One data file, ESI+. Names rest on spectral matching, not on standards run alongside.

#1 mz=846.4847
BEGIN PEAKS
469.3305: 100 (C30H45O4+)
205.1585: 44 (C14H21O+)
451.3193: 42 (C30H43O3+)
85.0289: 36 (C4H5O2+)
423.3248: 35 (C29H43O2+)
145.0495: 28 (C6H9O4+)
631.3846: 21
487.3406: 18 (C30H47O5+)
187.1480: 18 (C14H19+)
201.1631: 17 (C15H21+)
405.3158: 17 (C29H41O+)
411.2868: 15
83.0496: 13 (C5H7O+)
175.1480: 12 (C13H19+)
149.1319: 12 (C11H17+)
439.3182: 11
127.0390: 11 (C6H7O3+)
189.1639: 11 (C14H21+)
219.1733: 10
213.1633: 10 (C16H21+)
163.0596: 9 (C6H11O5+)
265.1788: 9 (C16H25O3+)
END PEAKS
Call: C42H72NO16+; most likely C42H68O16 as [M+NH4]+. No structure assigned. Likely class: Prenol lipids. RT 4.8 min.

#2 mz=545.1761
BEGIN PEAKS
163.0388: 100 (C9H7O3+)
204.0653: 74 (C11H10NO3+)
221.0918: 43 (C11H13N2O3+)
307.0807: 9 (C15H15O7+)
325.0914: 4
146.0600: 3
181.0491: 3
END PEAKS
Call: C26H29N2O11+; most likely C26H28N2O11 as [M+H]+. No structure assigned. RT 3.9 min.

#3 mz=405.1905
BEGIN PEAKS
167.0702: 100 (C9H11O3+)
193.0859: 29 (C11H13O3+)
163.0752: 22 (C10H11O2+)
181.0858: 7 (C10H13O3+)
161.0596: 7 (C10H9O2+)
355.1538: 6 (C21H23O5+)
323.1276: 4 (C20H19O4+)
179.0701: 4 (C10H11O3+)
151.0752: 4 (C9H11O2+)
131.0491: 4
END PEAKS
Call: Composition C22H29O7+; not identified further. RT 4.3 min.

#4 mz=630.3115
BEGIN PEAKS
167.0701: 100 (C9H11O3+)
405.1906: 64 (C22H29O7+)
193.0863: 31 (C11H13O3+)
355.1537: 30
387.1786: 26
163.0750: 24 (C10H11O2+)
151.0389: 16 (C8H7O3+)
233.1175: 11 (C14H17O3+)
237.1126: 11 (C13H17O4+)
181.0863: 10 (C10H13O3+)
169.0501: 9 (C8H9O4+)
251.1266: 8
295.0810: 7 (C14H15O7+)
179.0703: 7 (C10H11O3+)
177.0903: 6 (C11H13O2+)
480.8855: 5
466.4667: 5
313.0910: 5 (C14H17O8+)
209.0801: 5 (C11H13O4+)
151.0752: 5 (C9H11O2+)
92.0779: 5
374.9206: 5
END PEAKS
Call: C30H48NO13+; most likely C30H44O13 as [M+NH4]+. No structure assigned. RT 4.3 min.

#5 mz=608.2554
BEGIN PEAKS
181.0494: 100 (C9H9O4+)
325.0916: 15 (C15H17O8+)
343.1019: 12 (C15H19O9+)
199.0605: 10 (C9H11O5+)
END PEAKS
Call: C26H42NO15+; most likely C26H38O15 as [M+NH4]+. No structure assigned. RT 4.6 min.

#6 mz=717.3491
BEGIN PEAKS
717.3484: 100 (C39H49N4O9+ (precursor))
541.3027: 22 (C29H41N4O6+)
413.1703: 17 (C22H25N2O6+)
177.0545: 16 (C10H9O3+)
234.1121: 15 (C13H16NO3+)
305.1859: 15 (C17H25N2O3+)
129.1385: 6 (C7H17N2+)
396.1429: 5
112.1120: 5 (C7H14N+)
699.3416: 3 (C39H47N4O8+)
524.2701: 3 (C36H34N3O+)
233.1269: 3
299.0214: 2
465.5307: 2
280.1880: 2
530.4305: 2
521.0199: 2
325.1089: 2
163.0959: 2 (C7H15O4+)
180.9256: 2
END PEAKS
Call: C39H49N4O9+; most likely C39H48N4O9 as [M+H]+. No structure assigned. RT 4.4 min.
Chance of each structure for C39H48N4O9 [M+H]+: COc1cc(C=CC(=O)NCCCNCCCCN(CCCNC(=O)C=Cc2ccc(O)c(OC)c2)C(=O)C=Cc2ccc(O)c(O)c2)ccc1O (in silico), p=6%; COc1cc(C=CC(=O)NCCCNCCCCN(CCCNC(=O)C=Cc2ccc(O)c(O)c2)C(=O)C=Cc2ccc(O)c(OC)c2)ccc1O (in silico), p=5%; COc1cc(C=CC(=O)C(CCNCCCCNCCCN)N(C(=O)C=Cc2ccc(O)c(O)c2)C(=O)C=Cc2ccc(O)c(OC)c2)ccc1O, p=4%; not listed, p=85%

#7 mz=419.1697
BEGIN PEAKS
161.0596: 100 (C10H9O2+)
193.0858: 37 (C11H13O3+)
133.0648: 22 (C9H9O+)
191.0702: 18 (C11H11O3+)
105.0701: 8 (C8H9+)
387.1462: 4
401.1597: 3
END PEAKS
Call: Composition C22H27O8+; not identified further. RT 4.2 min.
Chance of each structure: COc1cc(C(O)C(CO)Oc2c(OC)cc(C=CCO)cc2OC)cc(OC)c1O as [M+H-H2O]+, p=9%; syringaresinol, COc1cc(C2OCC3C(c4cc(OC)c(O)c(OC)c4)OCC23)cc(OC)c1O as [M+H]+, p=6%; not listed, p=85%

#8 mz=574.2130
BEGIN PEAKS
181.0494: 100 (C9H9O4+)
325.0916: 12 (C15H17O8+)
199.0599: 11 (C9H11O5+)
343.1030: 8 (C15H19O9+)
151.0388: 7 (C8H7O3+)
542.2879: 3
END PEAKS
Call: C25H36NO14+; most likely C25H32O14 as [M+NH4]+. No structure assigned. Likely class: Tannins. RT 4.0 min.

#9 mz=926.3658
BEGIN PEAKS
387.1439: 100 (C21H23O7+)
191.0698: 71 (C11H11O3+)
151.0388: 47 (C8H7O3+)
263.0911: 29 (C14H15O5+)
339.1217: 29 (C20H19O5+)
369.1333: 19 (C21H21O6+)
137.0598: 16 (C8H9O2+)
181.0485: 15
167.0709: 15 (C9H11O3+)
153.0542: 12 (C8H9O3+)
351.1201: 12
355.1190: 11 (C20H19O6+)
357.1348: 10 (C20H21O6+)
307.0974: 9 (C19H15O4+)
299.1256: 9
325.1049: 9
341.1405: 8
757.4070: 8
876.9304: 8
747.3639: 8
163.0752: 7 (C10H11O2+)
113.0245: 7
END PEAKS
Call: C43H60NO21+; most likely C43H56O21 as [M+NH4]+. No structure assigned. RT 4.4 min.
Chance of each structure for C43H56O21 [M+NH4]+: COc1cc(C(O)C(CO)Oc2c(OC)cc(C3OCC4C(c5ccc(OC6OC(CO)C(O)C(O)C6O)c(OC)c5)OCC34)cc2OC)ccc1OC1OC(CO)C(O)C(O)C1O, p=11%; not listed, p=89%

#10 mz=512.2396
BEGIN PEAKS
512.2392: 100 (C27H34N3O7+ (precursor))
341.1004: 13 (C17H15N3O5+•)
367.0805: 13 (C20H15O7+)
495.2122: 11 (C27H31N2O7+)
129.1387: 10 (C7H17N2+)
424.1408: 9 (C23H22NO7+)
112.1121: 7 (C7H14N+)
339.0876: 5 (C19H15O6+)
250.8169: 5
155.1182: 4 (C8H15N2O+)
59.9030: 4
END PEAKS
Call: Composition C27H34N3O7+; not identified further. RT 3.7 min.

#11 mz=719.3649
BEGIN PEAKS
719.3640: 100 (C39H51N4O9+ (precursor))
234.1122: 58 (C13H16NO3+)
543.3175: 42 (C29H43N4O6+)
177.0545: 29 (C10H9O3+)
305.1858: 24 (C17H25N2O3+)
702.3395: 9 (C39H48N3O9+)
293.1859: 6 (C16H25N2O3+)
129.1387: 5 (C7H17N2+)
555.3176: 5 (C30H43N4O6+)
233.1284: 4 (C13H17N2O2+)
367.2708: 3
112.1121: 2 (C7H14N+)
469.2350: 2
537.3061: 2
222.1126: 2
525.3055: 2
END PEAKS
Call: C39H51N4O9+; most likely C39H50N4O9 as [M+H]+. No structure assigned. RT 4.6 min.
Chance of each structure for C39H50N4O9 [M+H]+: COc1cc(C=CC(=O)NCCCNCCCCN(CCCNC(=O)C=Cc2ccc(O)c(OC)c2)C(=O)CCc2ccc(O)c(O)c2)ccc1O (in silico), p=16%; COc1cc(C=CC(=O)NCCCN(CCCCNCCCNC(=O)CCc2ccc(O)c(O)c2)C(=O)C=Cc2ccc(O)c(OC)c2)ccc1O (in silico), p=3%; not listed, p=81%

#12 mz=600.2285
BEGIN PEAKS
151.0388: 100 (C8H7O3+)
169.0494: 24 (C8H9O4+)
313.0913: 22 (C14H17O8+)
295.0809: 18 (C14H15O7+)
END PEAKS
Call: C27H38NO14+; most likely C27H34O14 as [M+NH4]+. No structure assigned. Likely class: Tannins. RT 4.8 min.

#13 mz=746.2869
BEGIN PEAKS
151.0389: 100 (C8H7O3+)
313.0914: 32 (C14H17O8+)
169.0494: 28 (C8H9O4+)
295.0804: 13 (C14H15O7+)
85.0288: 6 (C4H5O2+)
129.0548: 4
END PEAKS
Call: C33H48NO18+; most likely C33H44O18 as [M+NH4]+. No structure assigned. Likely class: Tannins. RT 4.6 min.

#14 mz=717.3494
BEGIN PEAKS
717.3486: 100 (C39H49N4O9+ (precursor))
555.3176: 31 (C30H43N4O6+)
305.1856: 28 (C17H25N2O3+)
234.1123: 16 (C13H16NO3+)
541.3020: 15 (C29H41N4O6+)
700.3218: 9 (C39H46N3O9+)
177.0545: 6 (C10H9O3+)
537.3038: 5
233.1283: 2 (C13H17N2O2+)
379.2705: 2
163.0391: 2 (C9H7O3+)
467.2195: 2 (C26H31N2O6+)
405.2507: 1
129.1388: 1 (C7H17N2+)
291.1703: 1 (C16H23N2O3+)
699.3386: 1
523.2907: 1
234.1347: 1
END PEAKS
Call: C39H49N4O9+; most likely C39H48N4O9 as [M+H]+. No structure assigned. Likely class: Cinnamic acids and derivatives. RT 4.7 min.
Chance of each structure for C39H48N4O9 [M+H]+: COc1cc(C=CC(=O)NCCCNCCCCN(CCCNC(=O)C=Cc2ccc(O)c(OC)c2)C(=O)C=Cc2ccc(O)c(O)c2)ccc1O (in silico), p=15%; COc1cc(C=CC(=O)C(CCNCCCCNCCCN)N(C(=O)C=Cc2ccc(O)c(O)c2)C(=O)C=Cc2ccc(O)c(OC)c2)ccc1O, p=5%; COc1cc(C=CC(=O)NCCCNCCCCN(CCCNC(=O)C=Cc2ccc(O)c(O)c2)C(=O)C=Cc2ccc(O)c(OC)c2)ccc1O (in silico), p=3%; not listed, p=77%

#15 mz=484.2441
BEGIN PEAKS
322.2120: 100 (C17H28N3O3+)
234.1122: 60 (C13H16NO3+)
484.2437: 56 (C26H34N3O6+ (precursor))
177.0544: 34 (C10H9O3+)
305.1856: 24 (C17H25N2O3+)
308.1965: 21 (C16H26N3O3+)
163.0388: 17 (C9H7O3+)
72.0814: 16 (C4H10N+)
251.1388: 14 (C13H19N2O3+)
304.2015: 6 (C17H26N3O2+)
467.2175: 6 (C26H31N2O6+)
220.0965: 5 (C12H14NO3+)
291.1700: 5 (C16H23N2O3+)
END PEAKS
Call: Composition C26H34N3O6+; not identified further. RT 4.1 min.

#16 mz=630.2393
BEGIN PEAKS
181.0493: 100 (C9H9O4+)
343.1020: 12 (C15H19O9+)
199.0599: 12 (C9H11O5+)
325.0915: 12 (C15H17O8+)
END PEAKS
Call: C28H40NO15+; most likely C28H36O15 as [M+NH4]+. No structure assigned. Likely class: Tannins. RT 4.7 min.

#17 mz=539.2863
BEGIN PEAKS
539.2860: 100 (C29H39N4O6+ (precursor))
206.0811: 46 (C11H12NO3+)
218.0811: 45 (C12H12NO3+)
234.1122: 39 (C13H16NO3+)
177.0544: 39 (C10H9O3+)
84.0813: 29 (C5H10N+)
363.2385: 27 (C19H31N4O3+)
305.1857: 22 (C17H25N2O3+)
289.1544: 20 (C16H21N2O3+)
110.0966: 14 (C7H12N+)
181.0496: 14 (C9H9O4+)
360.2276: 11 (C20H30N3O3+)
334.2122: 9 (C18H28N3O3+)
98.0967: 8 (C6H12N+)
220.0966: 6 (C12H14NO3+)
129.1387: 6 (C7H17N2+)
303.1700: 5 (C17H23N2O3+)
141.1387: 5 (C8H17N2+)
522.2592: 5 (C29H36N3O6+)
521.2756: 5 (C29H37N4O5+)
112.1123: 4 (C7H14N+)
178.0863: 4 (C10H12NO2+)
END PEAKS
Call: C29H39N4O6+; most likely C29H38N4O6 as [M+H]+. No structure assigned. RT 4.0 min.

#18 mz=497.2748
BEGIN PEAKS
299.2002: 100 (C20H27O2+)
479.2635: 65 (C26H39O8+)
317.2110: 63 (C20H29O3+)
497.2728: 47 (C26H41O9+ (precursor))
257.1894: 37 (C18H25O+)
161.0961: 14 (C11H13O+)
85.0288: 13 (C4H5O2+)
284.1772: 12 (C19H24O2+•)
275.1998: 12 (C18H27O2+)
335.2209: 9 (C20H31O4+)
123.1169: 8 (C9H15+)
121.0649: 8 (C8H9O+)
145.0496: 7 (C6H9O4+)
239.1794: 6 (C18H23+)
147.0804: 6 (C10H11O+)
281.1908: 5
187.1115: 4 (C13H15O+)
127.0386: 4 (C6H7O3+)
289.0530: 4
135.0807: 3
173.0956: 3
END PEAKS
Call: Best ion formula, uncertain: C26H41O9+. RT 4.4 min.

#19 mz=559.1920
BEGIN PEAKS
177.0544: 100 (C10H9O3+)
204.0653: 39 (C11H10NO3+)
221.0918: 18 (C11H13N2O3+)
321.0964: 7 (C16H17O7+)
145.0282: 5 (C9H5O2+)
339.1070: 4
END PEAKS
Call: C27H31N2O11+; most likely C27H30N2O11 as [M+H]+. No structure assigned. RT 4.2 min.
Chance of each structure for C27H30N2O11 [M+H]+: COc1cc(C=CC(=O)OCC2OC(Oc3ccc4[nH]cc(CC(N)C(=O)O)c4c3)C(O)C(O)C2O)ccc1O (in silico), p=15%; not listed, p=85%

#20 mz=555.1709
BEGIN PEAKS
151.0388: 100 (C8H7O3+)
169.0495: 29 (C8H9O4+)
295.0817: 15 (C14H15O7+)
313.0906: 7 (C14H17O8+)
336.7992: 4
141.0539: 3
END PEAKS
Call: Composition C25H31O14+; not identified further. Likely class: Tannins. RT 4.8 min.

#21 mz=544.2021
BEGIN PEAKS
151.0389: 100 (C8H7O3+)
169.0494: 21 (C8H9O4+)
295.0808: 17 (C14H15O7+)
313.0912: 13 (C14H17O8+)
END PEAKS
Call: C24H34NO13+; most likely C24H30O13 as [M+NH4]+. No structure assigned. Likely class: Tannins. RT 4.1 min.
Chance of each structure for C24H30O13 [M+NH4]+: COc1cc(C(=O)OCC2OC(Oc3ccc(C(O)C(O)CO)cc3OC)C(O)C(O)C2O)ccc1O (in silico), p=13%; COc1cc(C(=O)OCC2OC(OC(CO)C(O)c3ccc(O)c(OC)c3)C(O)C(O)C2O)ccc1O (in silico), p=8%; COc1cc(C(=O)OCC2OC(OCC(O)C(O)c3ccc(O)c(OC)c3)C(O)C(O)C2O)ccc1O, p=5%; COc1cc(C(=O)OCC2OC(OC34CC5C6(O)CC3(C)OC(O6)C54CO)C(O)C(O)C2O)ccc1O, p=3%; not listed, p=71%

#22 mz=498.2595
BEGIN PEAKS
177.0545: 100 (C10H9O3+ feruloyl acylium)
322.2121: 97 (C17H28N3O3+)
498.2593: 79 (C27H36N3O6+ (precursor))
234.1123: 66 (C13H16NO3+ (*CCCNC(=O)C=Cc1ccc(O)c(OC)c1))
305.1855: 19 (C17H25N2O3+)
304.2015: 12
72.0814: 10
251.1387: 9
481.2333: 7
145.0282: 6 (C9H5O2+)
248.1279: 6
233.1283: 5
END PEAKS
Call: Putatively Di-feruloyl-spermidine (C27H35N3O6, [M+H]+): C(=Cc1ccc(O)c(OC)c1)C(=O)NCCCCNCCCNC(=O)C=Cc1ccc(O)c(OC)c1. Class: Benzenoids / Phenols. RT 4.3 min.

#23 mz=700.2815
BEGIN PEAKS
205.0858: 100 (C12H13O3+)
175.0753: 65 (C11H11O2+)
235.0960: 42 (C13H15O4+)
133.0494: 39 (C5H9O4+)
115.0390: 33 (C5H7O3+)
137.0595: 29 (C8H9O2+)
371.1501: 23 (C21H23O6+)
187.0752: 22 (C12H11O2+)
217.0858: 21 (C13H13O3+)
265.1063: 19 (C14H17O5+)
97.0287: 17 (C5H5O2+)
167.0695: 16 (C9H11O3+)
87.0446: 15 (C4H7O2+)
353.1380: 13 (C21H21O5+)
173.0596: 13 (C11H9O2+)
69.0341: 10 (C4H5O+)
300.1004: 10
150.0757: 10 (C5H12NO4+)
85.0290: 7 (C4H5O2+)
341.1398: 7 (C20H21O5+)
321.1115: 6 (C20H17O4+)
301.1054: 6
END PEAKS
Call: C32H46NO16+; most likely C32H42O16 as [M+NH4]+. No structure assigned. RT 4.6 min.

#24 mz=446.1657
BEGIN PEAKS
134.0811: 100 (C5H12NO3+)
151.0389: 56 (C8H7O3+)
169.0494: 10 (C8H9O4+)
62.0607: 8 (C2H8NO+)
295.0806: 8 (C14H15O7+)
116.0708: 6 (C5H10NO2+)
313.0910: 4 (C14H17O8+)
END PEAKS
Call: Composition C19H28NO11+; not identified further. Likely class: Tannins. RT 3.7 min.

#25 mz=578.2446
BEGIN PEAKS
151.0389: 100 (C8H7O3+)
313.0913: 31 (C14H17O8+)
169.0494: 27 (C8H9O4+)
295.0809: 21 (C14H15O7+)
END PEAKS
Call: C25H40NO14+; most likely C25H36O14 as [M+NH4]+. No structure assigned. Likely class: Tannins. RT 4.7 min.

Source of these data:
Organism or sample type: Pachystachys lutea
MS platform: Orbitrap Fusion
Sample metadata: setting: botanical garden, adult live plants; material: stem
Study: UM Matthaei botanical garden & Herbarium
